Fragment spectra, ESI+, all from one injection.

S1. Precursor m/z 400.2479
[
201.164, 999 "C15H21+ loss of C9H13NO4";
196.097, 370 "C10H14NO3+";
400.248, 341 "C24H34NO4+ precursor";
145.101, 334 "C11H13+";
107.086, 270 "C8H11+";
95.086, 269 "C7H11+";
105.070, 264 "C8H9+";
81.070, 239 "C6H9+";
382.237, 191 "C24H32NO3+ loss of H2O";
159.117, 189 "C12H15+";
109.101, 187 "C8H13+";
178.086, 165 "C10H12NO2+";
84.044, 148 "C4H6NO+";
119.085, 143 "C9H11+";
121.101, 131 "C9H13+";
133.101, 130 "C10H13+";
93.070, 128 "C7H9+";
188.055, 126;
79.054, 112 "C6H7+";
173.132, 101 "C13H17+";
161.132, 93 "C12H17+";
147.117, 93 "C11H15+"
]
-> Level 3: C24H33NO4 | [M+H]+ | Altersetin or isomer | OC(=C1C(=O)C(C(C)O)N=C1O)C1(C)C(C=CC=CC)C=CC2CC(C)CCC21 Alternative with the same formula: CC=CC=CC1C=CC2CC(C)CCC2C1(C)C(=O)c1c(O)[nH]c(C(C)O)c1O. Class: Organoheterocyclic compounds / Pyrrolines. Retention 6.2 min.

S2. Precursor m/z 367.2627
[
367.262, 999 "C25H35O2+ precursor";
349.252, 359 "C25H33O+ loss of H2O";
213.127, 210 "C15H17O+ loss of C10H18O";
95.085, 144 "C7H11+";
107.085, 115 "C8H11+";
135.117, 115 "C10H15+";
109.101, 90 "C8H13+";
81.070, 89 "C6H9+";
119.085, 85 "C9H11+";
185.132, 85 "C14H17+ loss of C11H18O2";
163.148, 74 "C12H19+";
231.138, 72 "C15H19O2+ loss of C10H16";
149.132, 69 "C11H17+";
121.101, 68 "C9H13+";
93.070, 68 "C7H9+";
133.101, 59 "C10H13+";
350.256, 58;
159.117, 56 "C12H15+";
339.268, 56 "C24H35O+ loss of CO";
321.257, 54 "C24H33+ loss of CH2O2";
161.132, 54 "C12H17+";
147.117, 53 "C11H15+"
]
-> Ion formula C25H35O2+; adduct and structure open. Likely class: Prenol lipids. (p = 1.00). Retention 6.2 min.

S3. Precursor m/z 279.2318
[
81.070, 999 "C6H9+ loss of C12H22O2";
95.085, 894 "C7H11+ loss of C11H20O2";
67.054, 689 "C5H7+";
109.101, 636 "C8H13+ loss of C10H18O2";
279.232, 486 "C18H31O2+ precursor";
123.117, 456 "C9H15+ loss of C9H16O2";
137.132, 177 "C10H17+ loss of C8H14O2";
69.070, 87 "C5H9+";
121.101, 82 "C9H13+ loss of C9H18O2";
83.085, 79 "C6H11+ loss of C12H20O2";
135.117, 72 "C10H15+ loss of C8H16O2";
93.070, 72 "C7H9+ loss of C11H22O2";
107.085, 70 "C8H11+ loss of C10H20O2";
173.132, 60;
97.101, 55 "C7H13+ loss of C11H18O2";
261.221, 53 "C18H29O+ loss of H2O";
151.148, 50 "C11H19+ loss of C7H12O2";
147.117, 49 "C11H15+ loss of C7H16O2";
55.055, 47 "C4H7+";
133.101, 46 "C10H13+ loss of C8H18O2";
187.148, 45;
223.169, 45 "C14H23O2+ loss of C4H8"
]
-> Ion formula C18H31O2+; adduct and structure open. May be an in-source fragment. (p = 1.00). Retention 6.3 min.

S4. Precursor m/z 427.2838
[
367.263, 999 "C25H35O2+ loss of C2H4O2";
349.252, 848 "C25H33O+ loss of C2H6O3";
213.127, 232 "C15H17O+";
95.085, 174 "C7H11+";
368.266, 160;
107.085, 156 "C8H11+";
135.117, 149 "C10H15+";
350.256, 130;
109.101, 122 "C8H13+";
321.257, 119 "C24H33+ loss of C3H6O4";
81.070, 117 "C6H9+";
185.132, 113 "C14H17+";
385.273, 104 "C25H37O3+ loss of C2H2O";
163.148, 97 "C12H19+";
427.284, 96 "C27H39O4+ precursor";
201.164, 96 "C15H21+";
149.132, 95 "C11H17+";
121.101, 93 "C9H13+";
119.086, 92 "C9H11+";
231.138, 92 "C15H19O2+ loss of C12H20O2";
147.117, 89 "C11H15+";
161.132, 79 "C12H17+"
]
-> Ion formula C27H39O4+; adduct and structure open. (p = 0.99). Retention 6.2 min.

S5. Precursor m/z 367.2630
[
367.263, 999 "C25H35O2+ precursor";
349.252, 373 "C25H33O+ loss of H2O";
213.127, 180 "C15H17O+ loss of C10H18O";
95.085, 97 "C7H11+";
135.117, 84 "C10H15+";
107.086, 82 "C8H11+";
109.101, 77 "C8H13+";
81.070, 72 "C6H9+";
185.133, 71 "C14H17+ loss of C11H18O2";
231.138, 68 "C15H19O2+ loss of C10H16";
121.101, 59 "C9H13+";
119.086, 57 "C9H11+";
321.258, 57 "C24H33+ loss of CH2O2";
350.255, 57;
339.268, 56 "C24H35O+ loss of CO";
93.070, 53 "C7H9+";
163.148, 52 "C12H19+";
149.132, 50 "C11H17+";
159.117, 48 "C12H15+";
133.101, 45 "C10H13+";
201.164, 45 "C15H21+ loss of C10H14O2";
161.132, 43 "C12H17+"
]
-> Ion formula C25H35O2+; adduct and structure open. Likely class: Prenol lipids. (p = 1.00). Retention 6.6 min.

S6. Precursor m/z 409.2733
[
349.252, 999 "C25H33O+ loss of C2H4O2";
321.257, 247 "C24H33+ loss of C3H4O3";
350.255, 176;
409.273, 172 "C27H37O3+ precursor";
213.127, 98 "C15H17O+ loss of C12H20O2";
185.132, 85 "C14H17+";
322.261, 39;
255.174, 36;
135.117, 33;
367.263, 31;
95.085, 29;
267.174, 27;
157.101, 23;
107.085, 23;
307.205, 22;
211.148, 21;
171.117, 21
]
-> Ion formula C27H37O3+; adduct and structure open. (p = 0.96). Retention 6.3 min.

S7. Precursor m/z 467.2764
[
313.273, 999 "C19H37O3+ loss of C8H3NaO2";
155.010, 544;
57.070, 212 "C4H9+";
71.086, 179 "C5H11+";
95.085, 139 "C7H11+";
98.984, 127;
449.266, 119 "C27H38NaO4+ loss of H2O";
85.101, 114 "C6H13+";
314.277, 113;
81.070, 84 "C6H9+";
83.085, 80 "C6H11+";
109.101, 73 "C8H13+";
450.262, 71;
239.237, 50 "C16H31O+";
57.034, 47 "C3H5O+";
69.070, 46 "C5H9+";
97.101, 46 "C7H13+";
67.054, 43 "C5H7+";
123.117, 38;
137.000, 36;
467.281, 34 "C27H40NaO5+ precursor";
393.240, 23
]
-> Ion formula C27H40NaO5+; adduct and structure open. This ion alone may not settle the call. (p = 0.92). Retention 6.4 min.

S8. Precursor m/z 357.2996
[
265.253, 999 "C18H33O+ loss of C3H8O3";
121.101, 897 "C9H13+";
339.289, 865 "C21H39O3+ loss of H2O";
247.242, 859 "C18H31+ loss of C3H10O4";
135.117, 792 "C10H15+";
95.085, 777 "C7H11+";
81.070, 689 "C6H9+";
83.085, 632 "C6H11+";
69.070, 586 "C5H9+";
97.101, 513 "C7H13+";
109.101, 497 "C8H13+";
67.054, 384 "C5H7+";
149.132, 363 "C11H17+";
107.085, 322 "C8H11+";
57.070, 290 "C4H9+";
93.070, 263 "C7H9+";
71.086, 243 "C5H11+";
97.065, 215 "C6H9O+";
111.117, 212 "C8H15+";
55.055, 201 "C4H7+";
123.117, 199 "C9H15+";
163.148, 162 "C12H19+ loss of C9H22O4"
]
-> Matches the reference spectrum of MG 18:1: C21H40O4, ion [M+H]+. (monoacylglycerol). Retention 6.4 min.

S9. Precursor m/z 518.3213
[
146.982, 999 "C2H5NaO4P+";
459.248, 580 "C21H41NaO7P+ loss of C3H9N";
313.273, 473 "C19H37O3+";
518.321, 411 "C24H50NNaO7P+ precursor";
86.096, 331 "C5H12N+";
57.070, 88 "C4H9+";
71.086, 86 "C5H11+";
460.251, 65;
85.101, 64 "C6H13+";
95.085, 59 "C7H11+";
314.277, 45;
81.070, 41 "C6H9+";
83.085, 39;
109.101, 37;
257.247, 28;
97.101, 24;
69.070, 24;
57.034, 23;
104.107, 23;
123.117, 23;
71.073, 23
]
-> Ion formula C24H50NNaO7P+; adduct and structure open. Likely class: Glycerophospholipids. (p = 1.00). Retention 6.3 min.

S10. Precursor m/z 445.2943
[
161.132, 999 "C12H17+";
427.283, 824 "C27H39O4+ loss of H2O";
285.185, 756 "C19H25O2+ loss of C8H16O3";
445.294, 718 "C27H41O5+ precursor";
428.281, 525;
409.272, 479 "C27H37O3+ loss of 2 H2O";
168.102, 478;
267.174, 367 "C19H23O+ loss of C8H18O4";
367.263, 340 "C25H35O2+ loss of C2H6O3";
385.273, 293 "C25H37O3+ loss of C2H4O2";
261.185, 290 "C17H25O2+ loss of C10H16O3";
69.070, 283 "C5H9+";
105.070, 278 "C8H9+";
95.085, 273 "C7H11+";
119.085, 254 "C9H11+";
121.101, 245 "C9H13+";
212.092, 245;
349.252, 217 "C25H33O+ loss of C2H8O4";
189.127, 212 "C13H17O+";
81.070, 211 "C6H9+";
265.158, 208;
107.085, 188 "C8H11+"
]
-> Ion formula C27H41O5+; adduct and structure open. (p = 0.95). Retention 6.4 min.

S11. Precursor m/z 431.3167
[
271.206, 999 "C19H27O+ loss of C8H16O3";
253.195, 457 "C19H25+ loss of C8H18O4";
413.304, 406 "C27H41O3+ loss of H2O";
431.315, 206 "C27H43O4+ precursor";
412.289, 192;
214.107, 148;
272.209, 130;
157.101, 127 "C12H13+";
121.101, 109 "C9H13+";
355.263, 93 "C24H35O2+ loss of C3H8O2";
159.117, 89 "C12H15+";
147.117, 86 "C11H15+";
85.065, 79 "C5H9O+";
113.060, 74 "C6H9O2+";
107.085, 71 "C8H11+";
109.101, 71 "C8H13+";
414.308, 69;
254.198, 59;
270.193, 57;
145.101, 55 "C11H13+";
133.101, 54 "C10H13+";
175.112, 54 "C12H15O+"
]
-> C27H43O4+; most likely C27H42O4 as [M+H]+. No structure assigned. Likely class: Steroids and steroid derivatives. (p = 0.98). Retention 6.6 min.

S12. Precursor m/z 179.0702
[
179.070, 999 "C10H11O3+ precursor";
161.060, 634 "C10H9O2+ loss of H2O";
95.049, 535 "C6H7O+ loss of C4H4O2";
133.065, 413 "C9H9O+ loss of CH2O2";
105.070, 333 "C8H9+ loss of C2H2O3";
119.049, 261 "C8H7O+ loss of C2H4O2";
135.044, 219 "C8H7O2+ loss of C2H4O";
137.060, 161 "C8H9O2+ loss of C2H2O";
120.044, 130;
107.049, 106 "C7H7O+ loss of C3H4O2";
151.075, 102 "C9H11O2+ loss of CO";
91.054, 92 "C7H7+ loss of C3H4O3";
57.034, 82 "C3H5O+ loss of C7H6O2";
111.044, 69 "C6H7O2+ loss of C4H4O";
56.965, 68;
79.054, 63 "C6H7+ loss of C4H4O3";
81.070, 61 "C6H9+ loss of C4H2O3";
138.055, 56;
123.044, 54 "C7H7O2+ loss of C3H4O";
58.065, 46;
95.085, 45 "C7H11+ loss of C3O3";
83.013, 44 "C4H3O2+ loss of C6H8O"
]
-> Ion formula C10H11O3+; adduct and structure open. May be an in-source fragment. (p = 1.00). Retention 6.5 min.

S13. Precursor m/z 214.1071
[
172.097, 999 "C8H14NO3+ loss of C2H2O";
214.107, 230 "C10H16NO4+ precursor";
57.070, 110 "C4H9+ loss of C6H7NO4";
195.101, 69;
85.065, 67 "C5H9O+ loss of C5H7NO3";
86.096, 61 "C5H12N+ loss of C5H4O4";
173.100, 45;
125.023, 37;
196.095, 34;
154.086, 28;
102.018, 27;
140.034, 24;
81.070, 23;
129.091, 23;
125.060, 23;
95.086, 22;
88.076, 21;
144.102, 20
]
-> Ion formula C10H16NO4+; adduct and structure open. (p = 1.00). Retention 6.5 min.

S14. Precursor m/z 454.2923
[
313.273, 999 "C19H37O3+ loss of C2H8NO4P";
62.060, 210 "C2H8NO+";
314.277, 129;
282.279, 101 "C18H36NO+ loss of C3H9O6P";
71.086, 72 "C5H11+";
57.070, 70 "C4H9+";
155.010, 61 "C3H8O5P+";
85.101, 53 "C6H13+";
95.085, 46 "C7H11+";
393.240, 44 "C19H38O6P+ loss of C2H7NO";
436.282, 33;
216.063, 29;
83.085, 27;
81.070, 27;
109.101, 24;
239.236, 21;
454.291, 20 "C21H45NO7P+ precursor"
]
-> Lipid: LPE 16:0 (C21H44NO7P, [M+H]+). Branching and the place of the chain on the backbone are not determined. Retention 6.4 min.

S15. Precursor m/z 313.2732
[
313.273, 999 "C19H37O3+ precursor";
57.070, 303 "C4H9+";
71.086, 260 "C5H11+";
85.101, 169 "C6H13+";
95.085, 149 "C7H11+";
81.070, 91 "C6H9+";
83.085, 85 "C6H11+";
109.101, 81 "C8H13+";
57.034, 75 "C3H5O+";
69.070, 57 "C5H9+";
67.054, 48 "C5H7+";
97.101, 48 "C7H13+";
123.117, 38 "C9H15+ loss of C10H22O3";
239.237, 28 "C16H31O+ loss of C3H6O2";
296.295, 26;
55.055, 23 "C4H7+";
257.248, 21 "C16H33O2+ loss of C3H4O";
89.060, 16;
137.132, 14 "C10H17+ loss of C9H20O3";
103.075, 14 "C5H11O2+";
111.117, 12;
93.070, 8
]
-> Ion formula C19H37O3+; adduct and structure open. Likely class: Glycerolipids. (p = 1.00). Retention 6.5 min.

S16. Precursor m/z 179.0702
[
179.070, 999 "C10H11O3+ precursor";
161.060, 688 "C10H9O2+ loss of H2O";
95.049, 584 "C6H7O+ loss of C4H4O2";
133.065, 425 "C9H9O+ loss of CH2O2";
105.070, 348 "C8H9+ loss of C2H2O3";
119.049, 288 "C8H7O+ loss of C2H4O2";
135.044, 221 "C8H7O2+ loss of C2H4O";
137.060, 162 "C8H9O2+ loss of C2H2O";
120.044, 133;
107.049, 114 "C7H7O+ loss of C3H4O2";
151.075, 109 "C9H11O2+ loss of CO";
91.054, 101 "C7H7+ loss of C3H4O3";
57.034, 84 "C3H5O+ loss of C7H6O2";
56.965, 77;
111.044, 70 "C6H7O2+ loss of C4H4O";
81.070, 68 "C6H9+ loss of C4H2O3";
79.054, 63 "C6H7+ loss of C4H4O3";
58.065, 58;
138.055, 56;
95.085, 54 "C7H11+ loss of C3O3";
161.132, 49;
83.013, 47 "C4H3O2+ loss of C6H8O"
]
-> C10H11O3+; most likely C10H10O3 as [M+H]+. No structure assigned. (p = 0.86). Retention 6.4 min.

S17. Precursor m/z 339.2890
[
339.289, 999 "C21H39O3+ precursor";
69.070, 387 "C5H9+";
83.085, 371 "C6H11+";
95.085, 365 "C7H11+";
81.070, 311 "C6H9+";
97.101, 257 "C7H13+";
67.054, 216 "C5H7+";
109.101, 206 "C8H13+";
55.055, 184 "C4H7+";
121.101, 181 "C9H13+";
57.070, 167 "C4H9+";
135.117, 157 "C10H15+";
57.034, 154 "C3H5O+";
71.086, 103 "C5H11+";
107.085, 101 "C8H11+";
265.253, 99 "C18H33O+ loss of C3H6O2";
93.070, 93 "C7H9+";
111.117, 81 "C8H15+";
149.132, 77 "C11H17+ loss of C10H22O3";
123.117, 69 "C9H15+";
85.101, 61 "C6H13+";
247.242, 59 "C18H31+ loss of C3H8O3"
]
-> Ion formula C21H39O3+; adduct and structure open. Likely class: Glycerolipids. (p = 1.00). Retention 6.4 min.

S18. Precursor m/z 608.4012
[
194.117, 999 "C11H16NO2+";
453.307, 770 "C23H41N4O5+ loss of C8H13NO2";
481.302, 607 "C24H41N4O6+ loss of C7H13NO";
114.055, 467 "C5H8NO2+";
157.097, 389 "C7H13N2O2+";
608.401, 350 "C31H54N5O7+ precursor";
58.065, 196 "C3H8N+";
100.112, 184 "C6H14N+";
271.165, 150 "C13H23N2O4+";
175.108, 149 "C7H15N2O3+";
213.160, 128 "C11H21N2O2+";
368.254, 128 "C19H34N3O4+";
340.222, 122 "C17H30N3O4+";
212.128, 120 "C11H18NO3+";
86.060, 105 "C4H8NO+";
454.310, 93;
482.305, 76;
255.170, 59 "C13H23N2O3+";
283.165, 56 "C14H23N2O4+";
182.117, 55 "C10H16NO2+";
166.122, 52 "C10H16NO+";
195.121, 50
]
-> C31H54N5O7+; most likely C31H53N5O7 as [M+H]+. No structure assigned. Likely class: Peptidomimetics. (p = 1.00). Retention 6.6 min.
Structure candidates for C31H53N5O7 [M+H]+, most likely first: CCC(C)C1NC(=O)C2CCCN2C(=O)C(C(C)CC)OC(=O)CCNC(=O)C(C)N(C)C(=O)C(C(C)CC)N(C)C1=O (7%) | CCC(C)C1N=C(O)C2CCCN2C(=O)C(CC(C)C)OC(=O)CCN=C(O)C(C)N(C)C(=O)C(C(C)CC)N(C)C1=O (6%) | other (87%)

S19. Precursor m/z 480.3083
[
339.289, 999 "C21H39O3+ loss of C2H8NO4P";
308.295, 257 "C20H38NO+ loss of C3H9O6P";
62.060, 240 "C2H8NO+";
340.292, 145;
83.086, 64 "C6H11+";
95.085, 61 "C7H11+";
69.070, 58 "C5H9+";
155.010, 56 "C3H8O5P+";
81.070, 54 "C6H9+";
97.101, 43 "C7H13+";
121.101, 39;
265.252, 38;
109.101, 35;
462.298, 34;
309.298, 32;
135.117, 30;
67.054, 29;
419.255, 29;
216.063, 29;
57.070, 26;
480.309, 25 "C23H47NO7P+ precursor";
57.034, 21
]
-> LPE 18:1, C23H46NO7P, [M+H]+; lysophosphatidylethanolamine by its class-specific fragments. Retention 6.6 min.

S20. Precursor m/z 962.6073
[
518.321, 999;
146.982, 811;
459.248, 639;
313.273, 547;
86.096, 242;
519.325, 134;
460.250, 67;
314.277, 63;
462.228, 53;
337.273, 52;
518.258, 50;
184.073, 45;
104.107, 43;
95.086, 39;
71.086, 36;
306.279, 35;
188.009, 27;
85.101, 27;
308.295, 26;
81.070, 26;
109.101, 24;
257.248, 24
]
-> Unassigned. Retention 6.3 min.

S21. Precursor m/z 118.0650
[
91.054, 999 "C7H7+ loss of HCN";
118.065, 953;
95.049, 275;
72.081, 223;
53.039, 117 "C4H5+ loss of C4H3N";
105.045, 48;
59.073, 40;
58.065, 35;
65.039, 31;
115.054, 30;
60.045, 26;
100.039, 25;
72.044, 25;
55.055, 24
]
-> Ion formula C8H8N+; adduct and structure open. (p = 1.00). Retention 6.4 min.

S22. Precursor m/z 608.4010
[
194.117, 999 "C11H16NO2+";
453.307, 759 "C23H41N4O5+ loss of C8H13NO2";
481.302, 606 "C24H41N4O6+ loss of C7H13NO";
114.055, 469 "C5H8NO2+";
157.097, 393 "C7H13N2O2+";
608.402, 342 "C31H54N5O7+ precursor";
58.065, 215 "C3H8N+";
100.112, 183 "C6H14N+";
175.108, 150 "C7H15N2O3+";
271.165, 139 "C13H23N2O4+";
368.254, 132 "C19H34N3O4+";
212.128, 127 "C11H18NO3+";
213.160, 119 "C11H21N2O2+";
340.223, 117 "C17H30N3O4+";
86.060, 114 "C4H8NO+";
454.310, 90;
224.164, 73 "C13H22NO2+";
482.305, 63;
255.170, 60 "C13H23N2O3+";
283.165, 55 "C14H23N2O4+";
182.117, 54 "C10H16NO2+";
166.122, 54 "C10H16NO+"
]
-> C31H54N5O7+; most likely C31H53N5O7 as [M+H]+. No structure assigned. Likely class: Peptidomimetics. (p = 1.00). Retention 6.4 min.
Structure candidates for C31H53N5O7 [M+H]+, most likely first: CCC(C)C1NC(=O)C2CCCN2C(=O)C(C(C)CC)OC(=O)CCNC(=O)C(C)N(C)C(=O)C(C(C)CC)N(C)C1=O (7%) | CCC(C)C1N=C(O)C2CCCN2C(=O)C(CC(C)C)OC(=O)CCN=C(O)C(C)N(C)C(=O)C(C(C)CC)N(C)C1=O (6%) | other (87%)

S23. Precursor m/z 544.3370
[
146.982, 999 "C2H5NaO4P+";
485.263, 479 "C23H43NaO7P+ loss of C3H9N";
86.096, 338 "C5H12N+";
339.289, 333 "C21H39O3+";
544.337, 323 "C26H52NNaO7P+ precursor";
83.085, 65 "C6H11+";
69.070, 60 "C5H9+";
95.085, 55 "C7H11+";
486.267, 54;
97.101, 47 "C7H13+";
81.070, 43 "C6H9+";
121.101, 41 "C9H13+";
340.292, 38;
135.117, 34;
67.054, 33;
57.070, 30;
109.101, 30;
57.034, 28;
361.271, 26;
104.107, 24;
71.073, 22;
188.008, 21
]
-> [M+Na]+ of LPC 18:1, C26H52NO7P. (p = 0.91). Retention 6.5 min.

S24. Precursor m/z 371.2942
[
371.294, 999 "C25H39O2+ precursor";
353.284, 833 "C25H37O+ loss of H2O";
95.085, 463 "C7H11+";
81.070, 449 "C6H9+";
107.085, 412 "C8H11+";
109.101, 405 "C8H13+";
119.085, 384 "C9H11+";
121.101, 343 "C9H13+";
135.117, 336 "C10H15+";
123.117, 316 "C9H15+";
147.117, 305 "C11H15+";
149.132, 275 "C11H17+";
147.065, 270;
93.070, 265 "C7H9+";
129.055, 258;
161.132, 257 "C12H17+";
255.211, 250 "C19H27+ loss of C6H12O2";
133.101, 248 "C10H13+";
271.242, 221 "C20H31+ loss of C5H8O2";
159.117, 215 "C12H15+";
105.070, 201 "C8H9+";
101.060, 191 "C5H9O2+"
]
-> Ion formula C25H39O2+; adduct and structure open. (p = 1.00). Retention 6.3 min.

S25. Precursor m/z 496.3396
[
184.073, 999 "C5H15NO4P+";
104.107, 764 "C5H14NO+";
496.340, 241 "C24H51NO7P+ precursor";
86.096, 140 "C5H12N+";
478.329, 62 "C24H49NO6P+ loss of H2O";
125.000, 54 "C2H6O4P+";
60.081, 49 "C3H10N+";
185.077, 27;
313.273, 26;
105.110, 22
]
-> lysophosphatidylcholine; LPC 16:0; C24H50NO7P; [M+H]+. Retention 6.5 min.

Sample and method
Species: Alternaria
MS platform: Q Exactive
Material: fungal culture extract
Extract: ethyl acetate
Method: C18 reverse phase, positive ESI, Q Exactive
Time: 3 weeks
Title: Chemical and Genetic Fungal Diversity
